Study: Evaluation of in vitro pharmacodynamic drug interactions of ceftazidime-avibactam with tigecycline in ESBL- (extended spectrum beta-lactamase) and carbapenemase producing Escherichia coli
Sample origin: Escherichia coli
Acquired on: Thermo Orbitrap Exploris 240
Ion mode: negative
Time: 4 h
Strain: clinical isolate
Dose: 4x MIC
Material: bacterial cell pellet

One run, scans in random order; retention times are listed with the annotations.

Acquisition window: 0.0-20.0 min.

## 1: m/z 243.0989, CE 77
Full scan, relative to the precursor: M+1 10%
75.019 (291)
80.108 (268)
114.056 (1000) [C5H8NO2-]
181.098 (548) [C9H13N2O2-]
199.110 (680) [C9H15N2O3-]
225.087 (326)
243.098 (381) [C10H15N2O5- (precursor)]
## 2: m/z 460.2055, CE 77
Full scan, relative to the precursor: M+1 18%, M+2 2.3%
69.006 (135)
88.041 (527) [C3H6NO2-]
127.052 (537) [C5H7N2O2-]
128.036 (486) [C5H6NO3-]
145.062 (1000) [C5H9N2O3-]
154.977 (128)
207.078 (191) [C10H11N2O3-]
278.933 (147)
331.162 (211)
442.192 (555)
460.208 (514) [C18H30N5O9- (precursor)]
## 3: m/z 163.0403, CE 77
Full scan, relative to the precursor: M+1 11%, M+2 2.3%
41.015 (93)
77.917 (66)
91.055 (1000) [C7H7-]
104.050 (74)
119.859 (75)
## 4: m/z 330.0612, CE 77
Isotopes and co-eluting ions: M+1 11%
78.959 (1000) [O3P-]
85.024 (103)
96.969 (159) [H2O4P-]
134.048 (330) [C5H4N5-]
195.007 (236)
238.823 (103)
313.143 (114)
## 5: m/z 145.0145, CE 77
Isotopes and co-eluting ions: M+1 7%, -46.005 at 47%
43.974 (509)
57.035 (608) [C3H5O-]
101.025 (1000) [C4H5O3-]
## 6: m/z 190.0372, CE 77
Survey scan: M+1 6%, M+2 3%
89.867 (180)
119.037 (213) [C5H3N4-]
147.031 (987)
184.941 (178)
190.037 (1000) [C7H4N5O2- (precursor)]
## 7: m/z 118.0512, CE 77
47.954 (42)
74.025 (1000) [C2H4NO2-]
76.914 (46)
78.909 (45)
118.052 (214) [C4H8NO3- (precursor)]

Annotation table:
1 (243.0989): C10H15N2O5-; most likely C10H16N2O5 as [M-H]-. No structure assigned. Likely class: Carboxylic acids and derivatives. Observed at 12.22 min.
Candidates for C10H16N2O5 [M-H]-, with the chance of each: Prolylglutamic acid, O=C(O)CCC(NC(=O)C1CCCN1)C(=O)O: 0.10; Glu-Pro, NC(CCC(=O)O)C(=O)N1CCCC1C(=O)O: 0.04; NC(=O)CCC(C(=O)O)N1CCCC1C(=O)O (in silico): 0.03; not listed: 0.83
2 (460.2055): Ion formula C18H30N5O9-; adduct and structure open. Likely class: Carboxylic acids and derivatives. Observed at 13.35 min.
3 (163.0403): C9H7O3-; most likely C9H8O3 as [M-H]-. No structure assigned. Observed at 1.66 min.
Candidates for C9H8O3 [M-H]-, with the chance of each: Phenylpyruvic acid, O=C(O)C(=O)Cc1ccccc1: 0.36; 4-oxatricyclo[5.2.1.02,6]dec-1-ene-3,5-dione, O=C1OC(=O)C2C1=C1CCC2C1: 0.06; not listed: 0.58
4 (330.0612): Ion formula C10H13N5O6P-; adduct and structure open. Likely class: Purine nucleotides. Observed at 10.79 min.
5 (145.0145): Ion formula C5H5O5-; adduct and structure open. Observed at 12.07 min.
6 (190.0372): C7H4N5O2-; most likely C7H5N5O2 as [M-H]-. No structure assigned. Observed at 2.93 min.
Candidates for C7H5N5O2 [M-H]-, with the chance of each: 2-amino-4-oxo-1H-pteridine-6-carbaldehyde, Nc1nc(=O)c2nc(C=O)cnc2[nH]1: 0.48; 3,4-dihydro-1H-imidazo[1,2-a]purine-2,9-dione, O=c1[nH]c2[nH]c3nccn3c(=O)c2[nH]1: 0.09; not listed: 0.43
7 (118.0512): C4H8NO3-; most likely C4H9NO3 as [M-H]-. No structure assigned. Observed at 9.23 min.
Candidates for C4H9NO3 [M-H]-, with the chance of each: threonine, CC(O)C(N)C(=O)O: 0.36; O-methylserine, COCC(N)C(=O)O: 0.05; not listed: 0.59
